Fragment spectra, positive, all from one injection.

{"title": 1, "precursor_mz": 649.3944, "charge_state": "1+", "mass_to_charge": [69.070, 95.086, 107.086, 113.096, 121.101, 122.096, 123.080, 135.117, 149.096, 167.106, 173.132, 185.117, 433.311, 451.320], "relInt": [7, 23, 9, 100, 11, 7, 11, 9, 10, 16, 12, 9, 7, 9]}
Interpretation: The ion is C36H57O10+. Class: Steroids and steroid derivatives. Elutes at 4.4 min.
Assigned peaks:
- m/z 451.320 C30H43O3+
- m/z 185.117 C10H17O3+
- m/z 173.132 C13H17+
- m/z 167.106 C10H15O2+
- m/z 149.096 C10H13O+
- m/z 123.080 C8H11O+
- m/z 113.096 C7H13O+
- m/z 107.086 C8H11+
- m/z 95.086 C7H11+
- m/z 69.070 C5H9+

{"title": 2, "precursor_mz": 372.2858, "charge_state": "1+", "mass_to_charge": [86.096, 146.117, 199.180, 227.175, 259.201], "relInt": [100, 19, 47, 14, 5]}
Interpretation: C19H38N3O4+; most likely C19H37N3O4 as [M+H]+. No structure assigned. Elutes at 3.8 min.
Assigned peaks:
- m/z 259.201 C13H27N2O3+
- m/z 227.175 C12H23N2O2+
- m/z 199.180 C11H23N2O+
- m/z 146.117 C7H16NO2+
- m/z 86.096 C5H12N+

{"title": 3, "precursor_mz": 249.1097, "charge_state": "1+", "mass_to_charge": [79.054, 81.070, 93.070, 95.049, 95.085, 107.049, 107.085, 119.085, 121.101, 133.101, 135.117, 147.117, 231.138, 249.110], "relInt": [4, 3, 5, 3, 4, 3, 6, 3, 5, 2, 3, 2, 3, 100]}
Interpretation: C12H18NaO4+; most likely C12H18O4 as [M+Na]+. No structure assigned. Elutes at 3.9 min.
Assigned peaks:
- m/z 249.110 C12H18NaO4+ precursor
- m/z 119.085 C9H11+
- m/z 107.085 C8H11+
- m/z 107.049 C7H7O+
- m/z 95.085 C7H11+
- m/z 95.049 C6H7O+
- m/z 93.070 C7H9+
- m/z 81.070 C6H9+
- m/z 79.054 C6H7+

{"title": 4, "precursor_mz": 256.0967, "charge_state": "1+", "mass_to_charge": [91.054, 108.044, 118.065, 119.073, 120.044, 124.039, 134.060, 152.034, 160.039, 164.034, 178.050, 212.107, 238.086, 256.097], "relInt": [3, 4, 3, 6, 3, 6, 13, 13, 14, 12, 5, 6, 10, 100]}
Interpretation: The ion is C15H14NO3+. Elutes at 3.8 min.
Assigned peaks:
- m/z 256.097 C15H14NO3+ precursor
- m/z 238.086 C15H12NO2+ (loss of H2O)
- m/z 212.107 C14H14NO+ (loss of CO2)
- m/z 178.050 C9H8NO3+ (loss of C6H6)
- m/z 164.034 C8H6NO3+ (loss of C7H8)
- m/z 160.039 C9H6NO2+ (loss of C6H8O)
- m/z 152.034 C7H6NO3+
- m/z 134.060 C8H8NO+
- m/z 124.039 C6H6NO2+
- m/z 120.044 C7H6NO+
- m/z 119.073 C8H9N+•
- m/z 118.065 C8H8N+
- m/z 108.044 C6H6NO+
- m/z 91.054 C7H7+

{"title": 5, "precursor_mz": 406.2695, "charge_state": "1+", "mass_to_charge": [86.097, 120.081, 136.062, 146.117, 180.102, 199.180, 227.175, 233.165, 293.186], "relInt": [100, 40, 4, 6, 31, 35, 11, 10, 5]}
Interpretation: C22H36N3O4+; most likely C22H35N3O4 as [M+H]+. No structure assigned. Class: Polypeptides. Elutes at 4.0 min.
Chance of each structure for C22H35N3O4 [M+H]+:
- COC(=O)C(Cc1ccccc1)NC(=O)C(CC(C)C)NC(=O)C(N)CC(C)C (in silico), p=0.19
- not listed, p=0.81
Assigned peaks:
- m/z 293.186 C16H25N2O3+
- m/z 233.165 C14H21N2O+
- m/z 227.175 C12H23N2O2+
- m/z 199.180 C11H23N2O+
- m/z 180.102 C10H14NO2+
- m/z 146.117 C7H16NO2+
- m/z 120.081 C8H10N+
- m/z 86.097 C5H12N+

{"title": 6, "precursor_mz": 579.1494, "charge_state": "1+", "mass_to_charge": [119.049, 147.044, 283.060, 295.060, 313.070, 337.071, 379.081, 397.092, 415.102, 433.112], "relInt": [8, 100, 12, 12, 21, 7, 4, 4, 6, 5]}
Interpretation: C30H27O12+; most likely C30H26O12 as [M+H]+. No structure assigned. Class: Flavonoids. Elutes at 3.8 min.
Chance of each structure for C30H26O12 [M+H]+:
- Vitexin 2''-O-p-coumarate, O=C(C=Cc1ccc(O)cc1)OC1C(c2c(O)cc(O)c3c(=O)cc(-c4ccc(O)cc4)oc23)OC(CO)C(O)C1O, p=0.32
- O=C(C=Cc1ccc(O)cc1)OCC1OC(c2c(O)cc(O)c3c(=O)cc(-c4ccc(O)cc4)oc23)C(O)C(O)C1O (in silico), p=0.14
- not listed, p=0.54
Assigned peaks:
- m/z 433.112 C21H21O10+
- m/z 415.102 C21H19O9+
- m/z 397.092 C21H17O8+
- m/z 379.081 C21H15O7+
- m/z 337.071 C19H13O6+
- m/z 313.070 C17H13O6+
- m/z 295.060 C17H11O5+
- m/z 283.060 C16H11O5+
- m/z 147.044 C9H7O2+
- m/z 119.049 C8H7O+

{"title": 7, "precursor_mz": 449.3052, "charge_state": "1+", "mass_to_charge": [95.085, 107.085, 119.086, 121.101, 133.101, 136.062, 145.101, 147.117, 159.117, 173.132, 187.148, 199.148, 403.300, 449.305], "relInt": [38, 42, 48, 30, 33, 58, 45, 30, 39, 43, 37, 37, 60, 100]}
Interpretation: The ion is C30H41O3+. Elutes at 4.1 min.
Assigned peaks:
- m/z 449.305 C30H41O3+ precursor
- m/z 403.300 C29H39O+ (loss of CH2O2)
- m/z 199.148 C15H19+
- m/z 187.148 C14H19+
- m/z 173.132 C13H17+
- m/z 159.117 C12H15+
- m/z 145.101 C11H13+
- m/z 119.086 C9H11+
- m/z 107.085 C8H11+
- m/z 95.085 C7H11+

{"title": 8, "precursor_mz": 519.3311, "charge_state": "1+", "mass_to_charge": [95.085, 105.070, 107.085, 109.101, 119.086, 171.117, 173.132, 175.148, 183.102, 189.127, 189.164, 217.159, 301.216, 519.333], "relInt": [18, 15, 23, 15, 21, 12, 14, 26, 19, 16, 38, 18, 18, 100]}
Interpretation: C30H47O7+; most likely C30H46O7 as [M+H]+. No structure assigned. Class: Prenol lipids. Elutes at 4.3 min.
Assigned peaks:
- m/z 519.333 C30H47O7+ precursor
- m/z 301.216 C20H29O2+
- m/z 217.159 C15H21O+
- m/z 189.164 C14H21+
- m/z 189.127 C13H17O+
- m/z 183.102 C10H15O3+
- m/z 175.148 C13H19+
- m/z 173.132 C13H17+
- m/z 171.117 C13H15+
- m/z 119.086 C9H11+
- m/z 109.101 C8H13+
- m/z 107.085 C8H11+
- m/z 105.070 C8H9+
- m/z 95.085 C7H11+

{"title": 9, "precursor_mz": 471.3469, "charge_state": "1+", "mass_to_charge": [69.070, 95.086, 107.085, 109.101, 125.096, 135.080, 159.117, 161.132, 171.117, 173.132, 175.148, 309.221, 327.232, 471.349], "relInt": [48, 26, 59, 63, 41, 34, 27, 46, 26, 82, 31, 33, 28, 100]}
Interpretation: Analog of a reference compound (CC(C(O)C=CC(C)(C)O)C1CCC2(C)C3C(=O)C=C4C(CCC(O)C4(C)C)C3(C)CCC12C); mass difference -2.0157, -H2. Ion C30H47O4+, neutral C30H46O4. The scaffold is a hypothesis. Elutes at 4.0 min.
Assigned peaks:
- m/z 471.349 C30H47O4+ precursor
- m/z 309.221 C22H29O+
- m/z 175.148 C13H19+
- m/z 173.132 C13H17+
- m/z 171.117 C13H15+
- m/z 161.132 C12H17+
- m/z 159.117 C12H15+
- m/z 135.080 C9H11O+
- m/z 125.096 C8H13O+
- m/z 109.101 C8H13+
- m/z 107.085 C8H11+
- m/z 95.086 C7H11+
- m/z 69.070 C5H9+

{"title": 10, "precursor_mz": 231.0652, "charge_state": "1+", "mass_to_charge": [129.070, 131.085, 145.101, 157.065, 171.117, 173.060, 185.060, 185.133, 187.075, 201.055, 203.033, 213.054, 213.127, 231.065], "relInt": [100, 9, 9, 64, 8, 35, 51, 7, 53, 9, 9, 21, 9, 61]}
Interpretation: The ion is C13H11O4+. Elutes at 4.0 min.
Chance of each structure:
- O=C1OCC2C1Cc1cc3c(cc1C2O)OCO3 as [M+H-H2O]+, p=0.29
- O=C1OCC2Cc3cc4c(cc3C=C12)OCO4 as [M+H]+ (in silico), p=0.05
- not listed, p=0.66
Assigned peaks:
- m/z 231.065 C13H11O4+ precursor
- m/z 213.054 C13H9O3+ (loss of H2O)
- m/z 203.033 C11H7O4+ (loss of C2H4)
- m/z 201.055 C12H9O3+ (loss of CH2O)
- m/z 187.075 C12H11O2+ (loss of CO2)
- m/z 185.060 C12H9O2+ (loss of CH2O2)
- m/z 173.060 C11H9O2+ (loss of C2H2O2)
- m/z 157.065 C11H9O+ (loss of C2H2O3)
- m/z 131.085 C10H11+ (loss of C3O4)
- m/z 129.070 C10H9+

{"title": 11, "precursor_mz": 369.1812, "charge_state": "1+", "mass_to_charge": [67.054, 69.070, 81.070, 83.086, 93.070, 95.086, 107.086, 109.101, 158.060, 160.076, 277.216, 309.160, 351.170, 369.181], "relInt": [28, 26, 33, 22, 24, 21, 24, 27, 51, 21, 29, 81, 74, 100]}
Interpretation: C21H25N2O4+; most likely C21H24N2O4 as [M+H]+. No structure assigned. Elutes at 4.1 min.
Chance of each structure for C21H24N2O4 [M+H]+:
- CCC1CC2CC3(C(=O)OC)C4=Nc5ccccc5C4(O)CCN(C2=O)C13, p=0.40
- CCC1CC2CC3(C(=O)OC)C1N(CCC31Nc3ccccc3C1=O)C2=O (in silico), p=0.03
- not listed, p=0.57
Assigned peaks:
- m/z 369.181 C21H25N2O4+ precursor
- m/z 351.170 C21H23N2O3+ (loss of H2O)
- m/z 309.160 C19H21N2O2+ (loss of C2H4O2)
- m/z 160.076 C10H10NO+
- m/z 158.060 C10H8NO+
- m/z 109.101 C8H13+
- m/z 107.086 C8H11+
- m/z 95.086 C7H11+
- m/z 93.070 C7H9+
- m/z 83.086 C6H11+
- m/z 81.070 C6H9+
- m/z 69.070 C5H9+
- m/z 67.054 C5H7+

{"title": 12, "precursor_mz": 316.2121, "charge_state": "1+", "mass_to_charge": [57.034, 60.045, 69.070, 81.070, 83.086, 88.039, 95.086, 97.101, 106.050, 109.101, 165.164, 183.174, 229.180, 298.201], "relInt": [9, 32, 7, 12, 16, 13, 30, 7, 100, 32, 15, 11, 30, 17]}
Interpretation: Level 3: related to the [M+H]+ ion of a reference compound, CCCCCCCCCCCC(=O)NC(CO)C(=O)O, with +CO (+27.9949 Da). Likely C16H29NO5, observed as [M+H]+. Treat the relationship as a lead only. Elutes at 4.1 min.
Assigned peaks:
- m/z 298.201 C16H28NO4+ (loss of H2O)
- m/z 183.174 C12H23O+
- m/z 109.101 C8H13+
- m/z 106.050 C3H8NO3+
- m/z 97.101 C7H13+
- m/z 95.086 C7H11+
- m/z 88.039 C3H6NO2+
- m/z 83.086 C6H11+
- m/z 81.070 C6H9+
- m/z 69.070 C5H9+
- m/z 60.045 C2H6NO+

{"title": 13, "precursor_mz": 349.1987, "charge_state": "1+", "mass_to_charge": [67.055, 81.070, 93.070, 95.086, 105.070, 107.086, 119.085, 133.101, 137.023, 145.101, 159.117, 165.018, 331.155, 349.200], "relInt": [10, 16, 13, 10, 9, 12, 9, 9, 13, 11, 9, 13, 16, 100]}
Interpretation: The ion is C18H30NaO5+. This ion alone may not settle the call. Elutes at 4.3 min.
Assigned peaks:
- m/z 349.200 C18H30NaO5+ precursor
- m/z 159.117 C12H15+
- m/z 145.101 C11H13+
- m/z 137.023 C7H5O3+
- m/z 119.085 C9H11+
- m/z 107.086 C8H11+
- m/z 105.070 C8H9+
- m/z 95.086 C7H11+
- m/z 93.070 C7H9+
- m/z 81.070 C6H9+
- m/z 67.055 C5H7+

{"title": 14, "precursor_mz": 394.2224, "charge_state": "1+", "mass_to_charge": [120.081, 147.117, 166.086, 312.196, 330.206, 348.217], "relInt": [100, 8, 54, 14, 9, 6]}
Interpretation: C21H32NO6+; most likely C21H31NO6 as [M+H]+. No structure assigned. Class: Carboxylic acids and derivatives. Elutes at 4.2 min.
Assigned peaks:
- m/z 348.217 C20H30NO4+ (loss of CH2O2)
- m/z 330.206 C20H28NO3+ (loss of CH2O2 + H2O)
- m/z 312.196 C20H26NO2+ (loss of CH6O4)
- m/z 166.086 C9H12NO2+
- m/z 120.081 C8H10N+

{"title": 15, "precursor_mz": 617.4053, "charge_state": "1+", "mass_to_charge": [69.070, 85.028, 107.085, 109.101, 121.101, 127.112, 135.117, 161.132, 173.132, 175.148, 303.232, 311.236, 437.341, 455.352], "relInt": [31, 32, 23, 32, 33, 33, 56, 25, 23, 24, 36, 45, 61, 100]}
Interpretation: The ion is C36H57O8+. Elutes at 3.9 min.
Assigned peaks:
- m/z 455.352 C30H47O3+
- m/z 437.341 C30H45O2+
- m/z 311.236 C22H31O+
- m/z 303.232 C20H31O2+
- m/z 175.148 C13H19+
- m/z 173.132 C13H17+
- m/z 161.132 C12H17+
- m/z 127.112 C8H15O+
- m/z 109.101 C8H13+
- m/z 107.085 C8H11+
- m/z 85.028 C4H5O2+
- m/z 69.070 C5H9+

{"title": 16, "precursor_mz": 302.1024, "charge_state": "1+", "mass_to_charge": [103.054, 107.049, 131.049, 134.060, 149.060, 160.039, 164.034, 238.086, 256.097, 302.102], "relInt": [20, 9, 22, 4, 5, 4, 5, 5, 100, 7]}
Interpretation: C16H16NO5+; most likely C16H15NO5 as [M+H]+. No structure assigned. Elutes at 3.8 min.
Assigned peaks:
- m/z 302.102 C16H16NO5+ precursor
- m/z 256.097 C15H14NO3+ (loss of CH2O2)
- m/z 238.086 C15H12NO2+ (loss of CH2O2 + H2O)
- m/z 164.034 C8H6NO3+
- m/z 160.039 C9H6NO2+
- m/z 149.060 C9H9O2+
- m/z 134.060 C8H8NO+
- m/z 131.049 C9H7O+
- m/z 107.049 C7H7O+
- m/z 103.054 C8H7+

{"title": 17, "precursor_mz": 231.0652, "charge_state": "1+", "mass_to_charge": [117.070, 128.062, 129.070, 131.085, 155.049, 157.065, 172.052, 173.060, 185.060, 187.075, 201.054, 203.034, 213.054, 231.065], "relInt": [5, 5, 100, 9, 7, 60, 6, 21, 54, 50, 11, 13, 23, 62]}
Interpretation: The ion is C13H11O4+. Elutes at 4.5 min.
Chance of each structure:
- O=C1OCC2C1Cc1cc3c(cc1C2O)OCO3 as [M+H-H2O]+, p=0.29
- O=C1OCC2Cc3cc4c(cc3C=C12)OCO4 as [M+H]+ (in silico), p=0.05
- not listed, p=0.66
Assigned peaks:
- m/z 231.065 C13H11O4+ precursor
- m/z 213.054 C13H9O3+ (loss of H2O)
- m/z 203.034 C11H7O4+ (loss of C2H4)
- m/z 201.054 C12H9O3+ (loss of CH2O)
- m/z 187.075 C12H11O2+ (loss of CO2)
- m/z 185.060 C12H9O2+ (loss of CH2O2)
- m/z 173.060 C11H9O2+ (loss of C2H2O2)
- m/z 157.065 C11H9O+ (loss of C2H2O3)
- m/z 155.049 C11H7O+ (loss of C2H4O3)
- m/z 131.085 C10H11+ (loss of C3O4)
- m/z 129.070 C10H9+
- m/z 117.070 C9H9+

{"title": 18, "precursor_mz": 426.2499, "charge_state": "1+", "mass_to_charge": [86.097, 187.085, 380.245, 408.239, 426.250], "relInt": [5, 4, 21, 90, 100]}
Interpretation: The ion is C23H32N5O3+. Elutes at 4.5 min.
Assigned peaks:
- m/z 426.250 C23H32N5O3+ precursor
- m/z 408.239 C23H30N5O2+ (loss of H2O)
- m/z 380.245 C22H30N5O+ (loss of CH2O2)
- m/z 86.097 C5H12N+

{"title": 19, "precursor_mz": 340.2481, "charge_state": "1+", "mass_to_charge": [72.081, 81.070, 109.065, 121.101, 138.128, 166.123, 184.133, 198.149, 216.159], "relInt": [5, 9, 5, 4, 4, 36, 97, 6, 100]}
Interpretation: The ion is C19H34NO4+. Elutes at 4.4 min.
Assigned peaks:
- m/z 216.159 C11H22NO3+
- m/z 198.149 C11H20NO2+
- m/z 184.133 C10H18NO2+
- m/z 166.123 C10H16NO+
- m/z 138.128 C9H16N+
- m/z 109.065 C7H9O+
- m/z 81.070 C6H9+
- m/z 72.081 C4H10N+

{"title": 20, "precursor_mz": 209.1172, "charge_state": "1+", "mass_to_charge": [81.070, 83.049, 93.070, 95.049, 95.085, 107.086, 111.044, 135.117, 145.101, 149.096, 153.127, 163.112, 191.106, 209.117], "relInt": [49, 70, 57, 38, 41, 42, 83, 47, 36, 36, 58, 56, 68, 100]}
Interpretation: Level 3: related to the [M+H-H2O]+ ion of Dihydrojasmonic Acid, CCCCCC1C(=O)CCC1CC(=O)O, with +O -H2 (+13.9793 Da). That gives C12H17O3+. Treat the relationship as a lead only. Elutes at 4.4 min.
Assigned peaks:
- m/z 209.117 C12H17O3+ precursor
- m/z 191.106 C12H15O2+ (loss of H2O)
- m/z 163.112 C11H15O+ (loss of CH2O2)
- m/z 153.127 C10H17O+ (loss of C2O2)
- m/z 149.096 C10H13O+ (loss of C2H4O2)
- m/z 111.044 C6H7O2+ (loss of C6H10O)
- m/z 107.086 C8H11+
- m/z 95.085 C7H11+
- m/z 95.049 C6H7O+
- m/z 93.070 C7H9+
- m/z 83.049 C5H7O+
- m/z 81.070 C6H9+

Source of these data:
Source given for the study: environmental samples
MS platform: Q Exactive
Sample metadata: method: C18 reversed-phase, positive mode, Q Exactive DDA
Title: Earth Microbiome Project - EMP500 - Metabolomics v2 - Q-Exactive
